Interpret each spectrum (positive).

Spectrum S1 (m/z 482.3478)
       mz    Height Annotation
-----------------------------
  69.0338        14  C4H5O+
  81.0701        19   C6H9+
  83.0857        10  C6H11+
  93.0700        14   C7H9+
  95.0857        30  C7H11+
 107.0857        11  C8H11+
 109.1014        14  C8H13+
 119.0858        14  C9H11+
 121.1015        19  C9H13+
 133.1017        13 C10H13+
 143.0856        13 C11H11+
 145.1015        21 C11H13+
 147.1173        11 C11H15+
 157.1012        12 C12H13+
 159.1170        14 C12H15+
 169.1013        18 C13H13+
 171.1169        12 C13H15+
 183.1171        14 C14H15+
 197.1331        13 C15H17+
 211.1486        11 C16H19+
 213.1640        19 C16H21+
 225.1636        12 C17H21+
 251.1794        36 C19H23+
 269.1901        13
 285.1852        20
 287.2010        11
 295.0569        18
 311.2007        41
 312.2036        10
 393.2790        77 C27H37O2+
 394.2821        27
 411.2896       100 C27H39O3+
 412.2921        25
 429.3003        57 C27H41O4+
 430.3050        14
 447.3118        17 C27H43O5+
Identity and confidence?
Likely formula C27H44O6 ([M+NH4]+, ion C27H48NO6+). Estimated probability 0.95. Retention time: 4.1 min.

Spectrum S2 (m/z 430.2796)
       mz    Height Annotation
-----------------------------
  67.0546        27   C5H7+
  69.0339       100  C4H5O+
  69.0702        22   C5H9+
  81.0701        64   C6H9+
  83.0857        23  C6H11+
  93.0699        27   C7H9+
  95.0857        50  C7H11+
 105.0699        25   C8H9+
 107.0856        32  C8H11+
 109.1013        34  C8H13+
 119.0858        22  C9H11+
 121.1014        28  C9H13+
 123.0807        26 C8H11O+
 131.0862        28 C10H11+
 133.1015        41 C10H13+
 134.0274        25
 135.1171        27 C10H15+
 145.1016        30 C11H13+
 147.1172        27 C11H15+
 149.0961        25 C10H13O+
 149.1329        21 C11H17+
 155.0706        24 C8H11O3+
 157.1014        24 C12H13+
 159.1166        27 C12H15+
 163.1118        22 C11H15O+
 187.1487        24 C14H19+
 203.1072        29 C13H15O2+
 211.1485        22 C16H19+
 217.1224        31 C14H17O2+
 229.1591        26 C16H21O+
 247.1692        30
 313.2162        21 C21H29O2+
 323.2001        31
 341.2107        28 C22H29O3+
 359.2222        46 C22H31O4+
 377.2318        28 C22H33O5+
Identity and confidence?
Likely formula C22H36O7 ([M+NH4]+, ion C22H40NO7+). Estimated probability 0.90. Retention time: 4.1 min.

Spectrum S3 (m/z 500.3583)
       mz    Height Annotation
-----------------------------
  67.0546         9   C5H7+
  69.0702        10   C5H9+
  79.0544        10   C6H7+
  81.0701        28   C6H9+
  83.0857        11  C6H11+
  93.0700        18   C7H9+
  95.0856        27  C7H11+
 105.0700        13   C8H9+
 107.0857        19  C8H11+
 109.1014        16  C8H13+
 119.0858        14  C9H11+
 121.1014        12  C9H13+
 123.1170         8  C9H15+
 129.0913        11 C7H13O2+
 131.0861        10 C10H11+
 133.1017        16 C10H13+
 135.1170         9 C10H15+
 145.1015        20 C11H13+
 147.1172        14 C11H15+
 159.1170        22 C12H15+
 161.1326        13 C12H17+
 171.1172         9 C13H15+
 180.1021        38 C10H14NO2+
 188.0690        13
 199.1488        11 C15H19+
 213.1641        14 C16H21+
 219.1381         8 C14H19O2+
 227.1794        16 C17H23+
 241.1957         8 C18H25+
 255.2101         8
 260.0900        10
 315.1685         8
 429.3001       100 C27H41O4+
 430.3036        33
 447.3107        36 C27H43O5+
 448.3140        12
Identity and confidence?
The ion is C27H50NO7+. Estimated probability 0.99. Retention time: 4.2 min.

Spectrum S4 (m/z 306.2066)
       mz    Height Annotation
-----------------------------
  55.0548         1
  67.0546         1
  69.0701         1
  80.0497         1
  81.0700         2
  83.0857         2
  84.0809         1
  86.0966        54 C5H12N+
  87.0999         3
  91.8902         1
  93.0701         2
  95.0856         1
 107.0493         1
 107.0858         1
 109.1015         1
 112.0759         3 C6H10NO+
 113.0596         1
 121.0286         2
 121.1016         1
 123.0444         5 C7H7O2+
 126.0915         2
 133.1014         1
 138.0917         1
 145.1013         1
 153.8547         1
 159.0808         1
 169.1049         1
 180.1023        17 C10H14NO2+
 181.1057         4
 185.0965         1
 196.1701         2
 203.1262         1
 229.1622         1
 288.1962         1
 289.2162         1
 306.2066       100 C18H28NO3+ precursor
Annotation?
Likely formula C18H27NO3 ([M+H]+, ion C18H28NO3+). Estimated probability 0.92. Retention time: 4.2 min.
Possible structures for C18H27NO3 [M+H]+ (probability): 23% O=C(CCCCCCc1ccc(O)c(O)c1)N1CCCCC1 (in silico); 77% not listed

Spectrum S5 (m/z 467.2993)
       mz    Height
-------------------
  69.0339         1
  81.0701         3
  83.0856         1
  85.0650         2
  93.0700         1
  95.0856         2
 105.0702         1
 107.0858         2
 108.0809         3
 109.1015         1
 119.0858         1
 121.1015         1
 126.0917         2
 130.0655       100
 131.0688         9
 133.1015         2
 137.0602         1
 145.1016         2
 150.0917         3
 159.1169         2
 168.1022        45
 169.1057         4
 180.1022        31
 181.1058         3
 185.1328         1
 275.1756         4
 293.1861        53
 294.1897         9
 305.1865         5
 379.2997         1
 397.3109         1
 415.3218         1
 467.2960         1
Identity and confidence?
No annotation. Retention time: 4.2 min.

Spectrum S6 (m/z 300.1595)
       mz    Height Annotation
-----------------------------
  69.0702        27   C5H9+
  81.0701        26   C6H9+
  84.0810        13 C5H10N+
  86.0965        22 C5H12N+
  93.0700        27   C7H9+
  95.0856        27  C7H11+
  99.0442        13 C5H7O2+
 105.0700        21   C8H9+
 107.0857        15  C8H11+
 112.0759       100 C6H10NO+
 119.0858        20  C9H11+
 121.1015        23  C9H13+
 131.0495         7  C9H7O+
 131.0859        22 C10H11+
 133.1015        30 C10H13+
 135.1171        10 C10H15+
 141.0703        12  C11H9+
 145.1015        20 C11H13+
 147.1172        15 C11H15+
 157.1013        10 C12H13+
 159.1170        41 C12H15+
 161.1326         9 C12H17+
 164.1073        12 C10H14NO+
 169.0650        42 C12H9O+
 171.1170         7 C13H15+
 173.1328        11 C13H17+
 187.0758        15 C12H11O2+
 187.1486        60 C14H19+
 189.1641         7
 197.0603        15 C13H9O2+
 207.1383        16 C13H19O2+
 215.0706        51 C13H11O3+
 216.0738         8
 227.1796        21
 283.2057        10
 300.1596        22 C18H22NO3+ precursor
Which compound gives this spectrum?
Likely formula C18H21NO3 ([M+H]+, ion C18H22NO3+). Estimated probability 0.93. Retention time: 4.3 min.
Possible structures for C18H21NO3 [M+H]+ (probability): 45% O=C(C=CC=CC=Cc1ccc(O)c(O)c1)N1CCCCC1; 9% O=C(CC=CC=Cc1ccc2c(c1)OCO2)N1CCCCC1; 46% not listed

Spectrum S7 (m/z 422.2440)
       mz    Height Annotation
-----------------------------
 108.0809         5 C7H10N+
 126.0917         2
 130.0655       100  C9H8N+
 131.0688        10
 150.0916         4
 168.1022        44 C9H14NO2+
 169.1055         4
 180.1022        24 C10H14NO2+
 181.1056         2
 239.1180         2
 275.1756         3
 281.1286         2
 293.1861        23 C16H25N2O3+
 294.1896         4
 299.1392         7 C17H19N2O3+
 300.1429         1
Best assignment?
Likely formula C25H31N3O3 ([M+H]+, ion C25H32N3O3+). Estimated probability 0.90. Retention time: 4.3 min.

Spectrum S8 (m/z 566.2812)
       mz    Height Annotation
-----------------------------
  55.0547         2
  69.0339       100  C4H5O+
  70.0372         4
  81.0701         2
  83.0493        23  C5H7O+
  84.0528         1
  87.0442        14 C4H7O2+
  95.0857         1
 101.0599         6 C5H9O2+
 105.0548         3
 150.0916         2
 155.0705        26 C8H11O3+
 156.0739         2
 169.0862         7 C9H13O3+
 173.0813         7 C8H13O4+
 180.1022         2
 187.0971         2
 191.0920         3
 202.0842         1
 241.1079         1
 255.1225         1
 259.1180         4 C12H19O6+
 273.1338         2
 277.1284         1
 277.2166         2
 345.1538         1
What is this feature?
Likely formula C25H40O13 ([M+NH4]+, ion C25H44NO13+). Estimated probability 0.95. Retention time: 4.3 min.
Possible structures for C25H40O13 [M+NH4]+ (probability): 20% COC(=O)CC(C)OC(=O)CC(C)OC(=O)CC(C)OC(=O)CC(C)OC(=O)CC(C)OC(=O)CC(C)O (in silico); 80% not listed

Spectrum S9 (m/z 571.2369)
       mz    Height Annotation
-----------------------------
  59.0496        17  C3H7O+
  67.0546        14   C5H7+
  69.0702        16   C5H9+
  81.0701        25   C6H9+
  83.0858        12  C6H11+
  95.0857        22  C7H11+
 107.0857        22  C8H11+
 109.1014        16  C8H13+
 119.0858        13  C9H11+
 121.1013        16  C9H13+
 131.0707        14 C6H11O3+
 133.1015        19 C10H13+
 144.0811        13
 145.1014        16 C11H13+
 147.1173        18 C11H15+
 149.1331        16 C11H17+
 162.1126        22
 175.1484        18 C13H19+
 180.1020        90
 195.0633        89 C8H12NaO4+
 202.0845        74
 203.0882        18
 209.0788        30 C9H14NaO4+
 213.0739        19 C8H14NaO5+
 227.0889        42 C9H16NaO5+
 247.1698        12 C16H23O2+
 280.1442        49
 281.0995       100 C12H18NaO6+
 295.1157        34 C13H20NaO6+
 299.1098        11 C12H20NaO7+
 313.1262        34 C13H22NaO7+
 357.2791        17
 367.1367        39 C16H24NaO8+
 381.1533        21 C17H26NaO8+
 399.1626        24 C17H28NaO9+
 571.2377        51 C25H40NaO13+ precursor
Which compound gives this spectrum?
Likely formula C25H40O13 ([M+Na]+, ion C25H40NaO13+). Likely class: Carboxylic acids and derivatives. Another ion of the same compound would help confirm this. Estimated probability 0.92. Retention time: 4.3 min.

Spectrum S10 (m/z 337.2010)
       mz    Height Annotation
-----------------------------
  81.0701         3
  93.0700         4
  95.0857         2
  97.1013         4
 107.0858         3
 109.1014         3
 119.0858         2
 121.1014         2
 125.0964         7 C8H13O+
 135.0808         2
 137.0966         3
 149.0964         9 C10H13O+
 163.1118         2
 164.0835         5
 165.0913       100 C10H13O2+
 166.0946         9
 175.1122         3
 176.0836         3
 177.0915         8 C11H13O2+
 189.0916         6 C12H13O2+
 191.1072         4
 199.1123         2
 203.1072        19 C13H15O2+
 204.1098         2
 205.1228         6 C13H17O2+
 255.1747         4
 273.1486         5 C17H21O3+
 273.1850         4
 283.1696        19 C19H23O2+
 284.1731         5
 291.1591         3
 301.1801        29 C19H25O3+
 301.2161         2
 302.1838         6
 319.1906        14 C19H27O4+
 320.1982        15 C19H28O4+•
Which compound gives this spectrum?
The ion is C19H29O5+. Estimated probability 0.99. Retention time: 4.3 min.

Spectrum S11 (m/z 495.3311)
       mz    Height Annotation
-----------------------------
  67.0546        26   C5H7+
  69.0702        33   C5H9+
  79.0545        15   C6H7+
  81.0701        59   C6H9+
  83.0856        13  C6H11+
  85.0650        20  C5H9O+
  91.0544        15   C7H7+
  93.0700        27   C7H9+
  95.0856        40  C7H11+
  99.0807        26 C6H11O+
 105.0702        16   C8H9+
 107.0859        24  C8H11+
 109.1013        32  C8H13+
 119.0858        16  C9H11+
 121.1014        21  C9H13+
 123.1171        13  C9H15+
 131.0860        20 C10H11+
 133.1017        29 C10H13+
 135.0809        16 C9H11O+
 135.1173        17 C10H15+
 139.1123        17 C9H15O+
 145.1016        23 C11H13+
 147.1174        19 C11H15+
 149.0964        15 C10H13O+
 151.0757        16 C9H11O2+
 159.1171        21 C12H15+
 161.1326        14 C12H17+
 163.1116        16 C11H15O+
 165.0913       100 C10H13O2+
 169.1016        13 C13H13+
 191.1070        23 C12H15O2+
 201.1282        13 C14H17O+
 205.1230        15 C13H17O2+
 285.1854        15
 293.2114        16 C18H29O3+
 425.3055        16
Best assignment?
The ion is C28H47O7+. Estimated probability 0.93. Retention time: 4.3 min.

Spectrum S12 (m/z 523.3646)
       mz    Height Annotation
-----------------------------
  67.0547        25   C5H7+
  69.0704        23   C5H9+
  79.0546        22   C6H7+
  81.0701       100   C6H9+
  83.0859        24
  85.0650        41  C5H9O+
  91.0544        17   C7H7+
  91.8915        18
  93.0700        33   C7H9+
  95.0857        75  C7H11+
  97.0650        15  C6H9O+
  99.0805        66
 105.0703        24   C8H9+
 107.0857        40  C8H11+
 109.1015        33  C8H13+
 111.0807        14 C7H11O+
 119.0858        34  C9H11+
 121.1013        31  C9H13+
 123.1173        24  C9H15+
 125.0968        18 C8H13O+
 131.0860        26 C10H11+
 133.1014        33 C10H13+
 135.1174        30 C10H15+
 137.0969        19 C9H13O+
 143.0864        15 C11H11+
 145.1018        29 C11H13+
 147.1176        21 C11H15+
 149.0968        23 C10H13O+
 159.1172        31 C12H15+
 161.1329        17 C12H17+
 165.0918        22
 171.1174        14 C13H15+
 173.1329        16 C13H17+
 175.1490        15 C13H19+
 185.1330        22 C14H17+
 221.1546        17 C14H21O2+
What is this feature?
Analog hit: Gymnemagenin | CC1(C)CC2C3=CCC4C5(C)CCC(O)C(C)(CO)C5CCC4(C)C3(C)CC(O)C2(CO)C(O)C1O | [M+H]+ | delta +15.9949 | +O. That gives C30H50O7 ([M+H]+). Treat the relationship as a lead only. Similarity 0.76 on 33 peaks. Retention time: 4.4 min.

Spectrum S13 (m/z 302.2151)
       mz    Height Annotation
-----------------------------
  55.0548         7   C4H7+
  57.0704         4   C4H9+
  67.0546        16   C5H7+
  69.0702        15   C5H9+
  79.0545         5   C6H7+
  81.0701        39   C6H9+
  83.0858        18  C6H11+
  85.0649         4  C5H9O+
  91.0543         5   C7H7+
  93.0700         8   C7H9+
  95.0857        46  C7H11+
  97.1013        13  C7H13+
 105.0702         6   C8H9+
 107.0858        13  C8H11+
 109.1014        42  C8H13+
 111.1171         5  C8H15+
 119.0859        13  C9H11+
 121.1016         7  C9H13+
 123.0806         5 C8H11O+
 123.1171        15  C9H15+
 133.1016        22 C10H13+
 135.1173         7 C10H15+
 137.0965         9 C9H13O+
 147.1171        14 C11H15+
 149.1327         7 C11H17+
 151.1120         5 C10H15O+
 161.1328         7 C12H17+
 163.1484        11 C12H19+
 165.1641       100 C12H21+
 166.1674        14
 180.1023        17
 189.1643        70 C14H21+
 190.1676         9
 207.1748        36 C14H23O+
 208.1780         5
 285.1886        21 C16H29O2S+
Best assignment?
Best ion formula, uncertain: C16H32NO2S+. Estimated probability 0.81. Retention time: 4.4 min.

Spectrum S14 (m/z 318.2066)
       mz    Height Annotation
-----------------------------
  55.0184         4  C3H3O+
  55.0548         5   C4H7+
  57.0704         9   C4H9+
  67.0546         6   C5H7+
  69.0703         6   C5H9+
  72.0811        23
  74.0967         8
  80.0497        30
  81.0701         6   C6H9+
  83.0857         6  C6H11+
  93.0700         7   C7H9+
  95.0856         7  C7H11+
  97.1013         9  C7H13+
 107.0857         7  C8H11+
 109.1015         6  C8H13+
 121.1014         5  C9H13+
 123.0443        31 C7H7O2+
 125.0964         6 C8H13O+
 137.0601         7 C8H9O2+
 149.0600         8 C9H9O2+
 149.0964        11 C10H13O+
 163.0756         9 C10H11O2+
 165.0913        73 C10H13O2+
 166.0946         4
 177.0913        11 C11H13O2+
 189.0915         7 C12H13O2+
 191.1071         4 C12H15O2+
 194.1183        10 C11H16NO2+
 199.1122         5 C14H15O+
 201.0916         5 C13H13O2+
 203.1073        22 C13H15O2+
 217.1222         5 C14H17O2+
 256.2636         4
 283.1696        15 C19H23O2+
 301.1803        18 C19H25O3+
 318.2068       100 C19H28NO3+ precursor
Annotation?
The ion is C19H28NO3+. Estimated probability 0.98. Retention time: 4.4 min.

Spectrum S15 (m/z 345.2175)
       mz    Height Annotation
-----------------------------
  55.0548         2
  67.0546         2
  69.0703         2
  81.0700         4
  86.0965         7 C5H12N+
  89.0597         2
  95.0856         3
 109.1014         2
 119.0859         2
 121.1015         3
 123.0556         4 C6H7N2O+
 125.0964         2
 146.0604        22 C9H8NO+
 147.0556        25 C8H7N2O+
 148.0588         2
 155.1071         2
 156.1748         3
 157.1226         2
 161.0715         5 C9H9N2O+
 162.0555         5 C9H8NO2+
 172.0394         6 C10H6NO2+
 173.1178         3
 184.0763         2
 187.0871         2
 205.0611         7 C10H9N2O3+
 206.0691        13 C10H10N2O3+•
 207.0769         6 C10H11N2O3+
 216.0654         5 C12H10NO3+
 219.0767        15 C11H11N2O3+
 260.0739         3
 284.2011        27 C19H26NO+
 285.1961        94 C18H25N2O+
 286.2000        17
 299.2125         3
 327.2068         4 C20H27N2O2+
 345.2177       100 C20H29N2O3+ precursor
What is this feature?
Likely formula C20H28N2O3 ([M+H]+, ion C20H29N2O3+). Estimated probability 0.85. Retention time: 4.4 min.

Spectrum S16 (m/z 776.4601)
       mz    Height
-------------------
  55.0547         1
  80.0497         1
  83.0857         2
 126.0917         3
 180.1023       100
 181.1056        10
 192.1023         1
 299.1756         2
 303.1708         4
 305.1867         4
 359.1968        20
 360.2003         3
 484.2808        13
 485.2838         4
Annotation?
Unknown. Retention time: 4.4 min.

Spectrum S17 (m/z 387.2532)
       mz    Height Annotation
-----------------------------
  81.0701         8   C6H9+
  83.0493         8  C5H7O+
  93.0700         5   C7H9+
  95.0856         9  C7H11+
  97.0649        11  C6H9O+
 105.0701         7   C8H9+
 107.0857         6  C8H11+
 109.1013         5  C8H13+
 119.0859         6  C9H11+
 123.0806         6 C8H11O+
 131.0860         6 C10H11+
 133.1015         6 C10H13+
 145.1016         8 C11H13+
 155.0858        29 C12H11+
 157.1014         9 C12H13+
 161.0963         6 C11H13O+
 169.1015        10 C13H13+
 171.1172         8 C13H15+
 173.0965        27 C12H13O+
 183.1173        21 C14H15+
 195.1174         7 C15H15+
 197.1330        15 C15H17+
 209.1328         9 C16H17+
 210.1411        11 C16H18+•
 211.1490         7 C16H19+
 227.1433         6 C16H19O+
 233.1537        12 C15H21O2+
 275.1797         7 C21H23+
 293.1903         8 C21H25O+
 311.2007        44 C21H27O2+
 312.2039        12
 333.2221         9 C24H29O+
 351.2324        14 C24H31O2+
 369.2427       100 C24H33O3+
 370.2460        27
 387.2531        28 C24H35O4+ precursor
Annotation?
The ion is C24H35O4+. Likely class: Steroids and steroid derivatives. Estimated probability 1.00. Retention time: 4.4 min.
Possible structures (probability): 30% 12alpha-hydroxy-3-oxochola-4,6-dien-24-oate, CC(CCC(=O)O)C1CCC2C3C=CC4=CC(=O)CCC4(C)C3CC(O)C12C as [M+H]+; 5% 7alpha,12alpha-dihydroxy-3-oxochol-4-en-24-oate, CC(CCC(=O)O)C1CCC2C3C(O)CC4=CC(=O)CCC4(C)C3CC(O)C12C as [M+H-H2O]+; 65% not listed

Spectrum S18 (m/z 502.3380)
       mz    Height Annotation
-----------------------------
  67.0546        21   C5H7+
  69.0702        17   C5H9+
  79.0545        12   C6H7+
  81.0701        33   C6H9+
  93.0700        23   C7H9+
  95.0856        38  C7H11+
  97.0650        26  C6H9O+
 105.0701        15   C8H9+
 107.0494        25  C7H7O+
 107.0858        26  C8H11+
 109.1013        22  C8H13+
 111.0444        12 C6H7O2+
 119.0858        16  C9H11+
 121.0651        15  C8H9O+
 121.1015        28  C9H13+
 123.0806        12 C8H11O+
 131.0859        23 C10H11+
 133.1016        18 C10H13+
 135.0807        19 C9H11O+
 135.1171        25 C10H15+
 145.1015        37 C11H13+
 149.0963        12 C10H13O+
 149.1326        14 C11H17+
 159.1170        14 C12H15+
 163.1119        28 C11H15O+
 173.0965        23 C12H13O+
 173.1329        12 C13H17+
 191.1071       100 C12H15O2+
 192.1103        13
 201.1280        21 C14H17O+
 209.1176        79 C12H17O3+
 219.1382        25 C14H19O2+
 223.1692        16 C14H23O2+
 227.1279        49 C12H19O4+
 237.1487        22 C14H21O3+
 255.1585        16
What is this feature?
Likely formula C26H44O8 ([M+NH4]+, ion C26H48NO8+). Estimated probability 0.91. Retention time: 4.4 min.
Possible structures for C26H44O8 [M+NH4]+ (probability): 20% Pseudomonic acid C, CC(=CC(=O)OCCCCCCCCC(=O)O)CC1OCC(CC=CC(C)C(C)O)C(O)C1O; 9% CC(=CC(=O)CCCCCCCCC(=O)O)CC1OCC(CC2OC2C(C)C(C)O)C(O)C1O; 71% not listed

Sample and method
Organism or sample type: Homo sapiens
Instrument: Q Exactive
Study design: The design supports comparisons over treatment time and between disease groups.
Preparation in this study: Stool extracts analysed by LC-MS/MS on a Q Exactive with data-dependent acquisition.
Clinical group: inflammatory bowel disease
Time: week 3
Material: feces
Project: Untargeted Metabolomics Samples UCSD
